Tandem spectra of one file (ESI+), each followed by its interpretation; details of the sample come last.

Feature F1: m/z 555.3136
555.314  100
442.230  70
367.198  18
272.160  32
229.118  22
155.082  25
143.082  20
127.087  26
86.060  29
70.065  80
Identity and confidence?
Likely formula C25H42N6O8 ([M+H]+, ion C25H43N6O8+). Retention time: 7.0 min.
Peak assignments: m/z 555.314 precursor | m/z 442.230 C19H32N5O7+ | m/z 367.198 C17H27N4O5+ | m/z 272.160 C12H22N3O4+ | m/z 155.082 C7H11N2O2+ | m/z 143.082 C6H11N2O2+ | m/z 127.087 C6H11N2O+ | m/z 86.060 C4H8NO+ | m/z 70.065 C4H8N+

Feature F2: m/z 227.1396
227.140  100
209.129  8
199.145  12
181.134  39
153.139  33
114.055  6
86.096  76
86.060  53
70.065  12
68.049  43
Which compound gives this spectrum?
Ion formula C11H19N2O3+; adduct and structure open. Class: Carboxylic acids and derivatives. Retention time: 7.0 min.
Peak assignments: m/z 227.140 precursor | m/z 209.129 C11H17N2O2+ (loss of H2O) | m/z 199.145 C10H19N2O2+ (loss of CO) | m/z 181.134 C10H17N2O+ (loss of CH2O2) | m/z 153.139 C9H17N2+ (loss of C2H2O3) | m/z 114.055 C5H8NO2+ | m/z 86.096 C5H12N+ | m/z 86.060 C4H8NO+ | m/z 70.065 C4H8N+ | m/z 68.049 C4H6N+

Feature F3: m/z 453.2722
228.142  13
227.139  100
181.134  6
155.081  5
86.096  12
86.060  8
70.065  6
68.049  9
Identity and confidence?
Ion formula C22H37N4O6+; adduct and structure open. Class: Carboxylic acids and derivatives. Retention time: 7.0 min.
Peak assignments: m/z 227.139 C11H19N2O3+ | m/z 181.134 C10H17N2O+ | m/z 155.081 C7H11N2O2+ | m/z 86.096 C5H12N+ | m/z 86.060 C4H8NO+ | m/z 70.065 C4H8N+ | m/z 68.049 C4H6N+

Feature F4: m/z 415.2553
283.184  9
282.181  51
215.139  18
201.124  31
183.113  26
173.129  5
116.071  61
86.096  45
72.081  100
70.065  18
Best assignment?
Likely formula C19H34N4O6 ([M+H]+, ion C19H35N4O6+). Retention time: 7.1 min.
Peak assignments: m/z 282.181 C14H24N3O3+ | m/z 215.139 C10H19N2O3+ | m/z 201.124 C9H17N2O3+ | m/z 183.113 C9H15N2O2+ | m/z 173.129 C8H17N2O2+ | m/z 116.071 C5H10NO2+ | m/z 86.096 C5H12N+ | m/z 72.081 C4H10N+ | m/z 70.065 C4H8N+
Candidates for C19H34N4O6 [M+H]+, with the chance of each: CCC(C)C(N)C(=O)NC(CO)C(=O)NC(C(=O)N1CCCC1C(=O)O)C(C)C (in silico): 16% | something else: 84%

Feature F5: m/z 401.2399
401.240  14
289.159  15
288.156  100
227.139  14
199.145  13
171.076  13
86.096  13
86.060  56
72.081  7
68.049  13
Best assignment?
Likely formula C18H32N4O6 ([M+H]+, ion C18H33N4O6+). Class: Carboxylic acids and derivatives. Retention time: 7.1 min.
Peak assignments: m/z 401.240 precursor | m/z 288.156 C12H22N3O5+ | m/z 227.139 C11H19N2O3+ | m/z 199.145 C10H19N2O2+ | m/z 171.076 C7H11N2O3+ | m/z 86.096 C5H12N+ | m/z 86.060 C4H8NO+ | m/z 72.081 C4H10N+ | m/z 68.049 C4H6N+

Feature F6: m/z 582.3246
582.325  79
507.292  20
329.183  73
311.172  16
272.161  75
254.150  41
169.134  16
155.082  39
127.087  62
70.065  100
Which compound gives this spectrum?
Likely formula C26H43N7O8 ([M+H]+, ion C26H44N7O8+). Retention time: 7.2 min.
Peak assignments: m/z 582.325 precursor | m/z 507.292 C24H39N6O6+ (loss of C2H5NO2) | m/z 329.183 C14H25N4O5+ | m/z 311.172 C14H23N4O4+ | m/z 254.150 C12H20N3O3+ | m/z 169.134 C9H17N2O+ | m/z 155.082 C7H11N2O2+ | m/z 127.087 C6H11N2O+ | m/z 70.065 C4H8N+
Candidates for C26H43N7O8 [M+H]+, with the chance of each: CC(C)C(NC(=O)C1CCCN1C(=O)CN)C(=O)NCC(=O)N1CCCC1C(=O)NC(C(=O)NCC(=O)O)C(C)C (in silico): 18% | something else: 82%

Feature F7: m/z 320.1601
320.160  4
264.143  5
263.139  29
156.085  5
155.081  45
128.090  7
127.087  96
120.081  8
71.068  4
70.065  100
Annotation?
Ion formula C16H22N3O4+; adduct and structure open. Class: Polypeptides. Retention time: 7.3 min.
Peak assignments: m/z 320.160 precursor | m/z 263.139 C14H19N2O3+ (loss of C2H3NO) | m/z 155.081 C7H11N2O2+ | m/z 127.087 C6H11N2O+ | m/z 120.081 C8H10N+ | m/z 70.065 C4H8N+

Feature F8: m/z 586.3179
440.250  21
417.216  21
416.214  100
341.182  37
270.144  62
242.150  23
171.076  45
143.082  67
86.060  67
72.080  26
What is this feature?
Likely formula C25H43N7O9 ([M+H]+, ion C25H44N7O9+). Retention time: 7.3 min.
Peak assignments: m/z 440.250 C20H34N5O6+ | m/z 416.214 C17H30N5O7+ | m/z 270.144 C12H20N3O4+ | m/z 242.150 C11H20N3O3+ | m/z 171.076 C7H11N2O3+ | m/z 143.082 C6H11N2O2+ | m/z 86.060 C4H8NO+ | m/z 72.080 C4H10N+

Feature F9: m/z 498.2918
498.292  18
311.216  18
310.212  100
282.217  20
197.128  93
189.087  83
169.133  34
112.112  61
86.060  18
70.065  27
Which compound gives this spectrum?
Likely formula C23H39N5O7 ([M+H]+, ion C23H40N5O7+). Class: Carboxylic acids and derivatives. Retention time: 7.3 min.
Peak assignments: m/z 498.292 precursor | m/z 310.212 C16H28N3O3+ | m/z 282.217 C15H28N3O2+ | m/z 197.128 C10H17N2O2+ | m/z 189.087 C7H13N2O4+ | m/z 169.133 C9H17N2O+ | m/z 112.112 C7H14N+ | m/z 86.060 C4H8NO+ | m/z 70.065 C4H8N+

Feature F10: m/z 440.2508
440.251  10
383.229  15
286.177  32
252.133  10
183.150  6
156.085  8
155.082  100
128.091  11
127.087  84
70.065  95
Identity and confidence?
Likely formula C20H33N5O6 ([M+H]+, ion C20H34N5O6+). Class: Polypeptides. Retention time: 7.5 min.
Peak assignments: m/z 440.251 precursor | m/z 383.229 C18H31N4O5+ (loss of C2H3NO) | m/z 252.133 C12H18N3O3+ | m/z 183.150 C10H19N2O+ | m/z 155.082 C7H11N2O2+ | m/z 127.087 C6H11N2O+ | m/z 70.065 C4H8N+
Candidates for C20H33N5O6 [M+H]+, with the chance of each: CCC(C)C(NC(=O)C1CCCN1C(=O)C1CCCN1C(=O)CN)C(=O)NCC(=O)O (in silico): 8% | CC(C)CC(NC(=O)C1CCCN1C(=O)C1CCCN1C(=O)CN)C(=O)NCC(=O)O (in silico): 4% | something else: 88%

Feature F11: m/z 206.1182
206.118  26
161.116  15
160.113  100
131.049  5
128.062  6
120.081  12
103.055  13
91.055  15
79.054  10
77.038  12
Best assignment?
Likely formula C12H15NO2 ([M+H]+, ion C12H16NO2+). Class: Carboxylic acids and derivatives. Retention time: 7.6 min.
Peak assignments: m/z 206.118 precursor | m/z 160.113 C11H14N+ (loss of CH2O2) | m/z 131.049 C9H7O+ (loss of C3H9NO) | m/z 120.081 C8H10N+ (loss of C4H6O2) | m/z 103.055 C8H7+ | m/z 91.055 C7H7+ | m/z 79.054 C6H7+ | m/z 77.038 C6H5+
Candidates for C12H15NO2 [M+H]+, with the chance of each: 3-phenyl-2-(prop-2-enylamino)propanoic acid, C=CCNC(Cc1ccccc1)C(=O)O: 7% | 3-phenyl-2-(prop-1-en-2-ylamino)propanoic acid, C=C(C)NC(Cc1ccccc1)C(=O)O: 6% | something else: 87%

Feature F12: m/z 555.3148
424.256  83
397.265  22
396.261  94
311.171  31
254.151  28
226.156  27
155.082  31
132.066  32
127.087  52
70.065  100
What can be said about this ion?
Likely formula C25H42N6O8 ([M+H]+, ion C25H43N6O8+). Class: Polypeptides. Retention time: 7.7 min.
Peak assignments: m/z 424.256 C20H34N5O5+ | m/z 226.156 C11H20N3O2+ | m/z 155.082 C7H11N2O2+ | m/z 132.066 C5H10NO3+ | m/z 127.087 C6H11N2O+ | m/z 70.065 C4H8N+

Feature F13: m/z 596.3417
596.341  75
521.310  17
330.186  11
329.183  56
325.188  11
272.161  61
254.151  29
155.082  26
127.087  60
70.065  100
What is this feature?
Likely formula C27H45N7O8 ([M+H]+, ion C27H46N7O8+). Retention time: 7.7 min.
Peak assignments: m/z 596.341 precursor | m/z 521.310 C25H41N6O6+ (loss of C2H5NO2) | m/z 329.183 C14H25N4O5+ | m/z 325.188 C15H25N4O4+ | m/z 254.151 C12H20N3O3+ | m/z 155.082 C7H11N2O2+ | m/z 127.087 C6H11N2O+ | m/z 70.065 C4H8N+

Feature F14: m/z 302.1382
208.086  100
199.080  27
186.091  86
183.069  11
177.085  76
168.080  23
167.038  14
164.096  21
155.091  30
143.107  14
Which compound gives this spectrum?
Unassigned. Retention time: 8.1 min.

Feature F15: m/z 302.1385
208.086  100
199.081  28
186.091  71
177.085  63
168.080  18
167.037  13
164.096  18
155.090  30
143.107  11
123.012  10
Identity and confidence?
No annotation. Retention time: 8.1 min.

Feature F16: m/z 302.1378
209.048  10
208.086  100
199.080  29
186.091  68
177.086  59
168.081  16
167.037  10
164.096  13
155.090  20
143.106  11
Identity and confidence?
No confident match or formula. Retention time: 8.1 min.

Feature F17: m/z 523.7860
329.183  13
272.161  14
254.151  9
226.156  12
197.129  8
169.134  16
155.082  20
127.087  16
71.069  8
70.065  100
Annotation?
Unknown. Retention time: 8.3 min.

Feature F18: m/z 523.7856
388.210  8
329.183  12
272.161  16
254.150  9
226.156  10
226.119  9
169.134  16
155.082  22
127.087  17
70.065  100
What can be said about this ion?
No confident match or formula. Retention time: 8.3 min.

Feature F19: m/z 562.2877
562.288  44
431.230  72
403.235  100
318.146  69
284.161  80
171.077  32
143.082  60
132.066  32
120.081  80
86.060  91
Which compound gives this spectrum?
Likely formula C27H39N5O8 ([M+H]+, ion C27H40N5O8+). Class: Carboxylic acids and derivatives. Retention time: 8.4 min.
Peak assignments: m/z 562.288 precursor | m/z 431.230 C22H31N4O5+ | m/z 318.146 C16H20N3O4+ | m/z 284.161 C13H22N3O4+ | m/z 171.077 C7H11N2O3+ | m/z 143.082 C6H11N2O2+ | m/z 132.066 C5H10NO3+ | m/z 120.081 C8H10N+ | m/z 86.060 C4H8NO+

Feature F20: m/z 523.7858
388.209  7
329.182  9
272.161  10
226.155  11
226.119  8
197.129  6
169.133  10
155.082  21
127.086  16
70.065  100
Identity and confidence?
No annotation. Retention time: 8.4 min.

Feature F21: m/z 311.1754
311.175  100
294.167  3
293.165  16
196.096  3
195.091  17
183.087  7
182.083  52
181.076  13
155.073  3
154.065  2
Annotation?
Likely formula C19H22N2O2 ([M+H]+, ion C19H23N2O2+). Retention time: 10.3 min.
Peak assignments: m/z 311.175 precursor | m/z 293.165 C19H21N2O+ (loss of H2O) | m/z 195.091 C13H11N2+ | m/z 182.083 C12H10N2+• | m/z 181.076 C12H9N2+ | m/z 154.065 C11H8N+
Candidates for C19H22N2O2 [M+H]+, with the chance of each: O=C(O)CCCCCCCc1nccc2c1[nH]c1ccccc12 (in silico): 17% | something else: 83%

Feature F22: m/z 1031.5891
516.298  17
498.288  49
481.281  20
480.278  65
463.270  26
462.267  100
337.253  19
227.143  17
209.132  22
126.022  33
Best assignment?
Ion formula C52H91N2O14S2+; adduct and structure open. Class: Steroids and steroid derivatives. Retention time: 11.4 min.
Peak assignments: m/z 227.143 C16H19O+ | m/z 126.022 C2H8NO3S+

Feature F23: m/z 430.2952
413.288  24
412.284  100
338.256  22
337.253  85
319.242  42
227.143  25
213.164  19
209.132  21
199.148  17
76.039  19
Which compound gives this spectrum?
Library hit: glycocholic acid; C26H43NO6; [M+H-2H2O]+; CC(CCC(=O)NCC(=O)O)C1CCC2C3C(O)CC4CC(O)CCC4(C)C3CC(O)C12C. Regioisomers cannot be ruled out by MS2. Retention time: 12.1 min.
Peak assignments: m/z 412.284 C26H38NO3+ (loss of H2O) | m/z 337.253 C24H33O+ (loss of C2H7NO3) | m/z 319.242 C24H31+ | m/z 227.143 C16H19O+ | m/z 213.164 C16H21+ | m/z 209.132 C16H17+ | m/z 199.148 C15H19+ | m/z 76.039 C2H6NO2+

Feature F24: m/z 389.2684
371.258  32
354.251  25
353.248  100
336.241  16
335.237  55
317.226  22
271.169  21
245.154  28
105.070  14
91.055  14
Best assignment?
Ion formula C24H37O4+; adduct and structure open. Retention time: 12.2 min.
Peak assignments: m/z 371.258 C24H35O3+ (loss of H2O) | m/z 353.248 C24H33O2+ (loss of 2 H2O) | m/z 335.237 C24H31O+ (loss of 3 H2O) | m/z 317.226 C24H29+ (loss of H8O4) | m/z 271.169 C18H23O2+ | m/z 245.154 C16H21O2+ | m/z 105.070 C8H9+ | m/z 91.055 C7H7+

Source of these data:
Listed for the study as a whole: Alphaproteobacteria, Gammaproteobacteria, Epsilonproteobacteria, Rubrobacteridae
Mass spectrometer: maXis
Method: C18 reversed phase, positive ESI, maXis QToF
Extract: acetone extract of biomass
Material: bacterial cells
Project: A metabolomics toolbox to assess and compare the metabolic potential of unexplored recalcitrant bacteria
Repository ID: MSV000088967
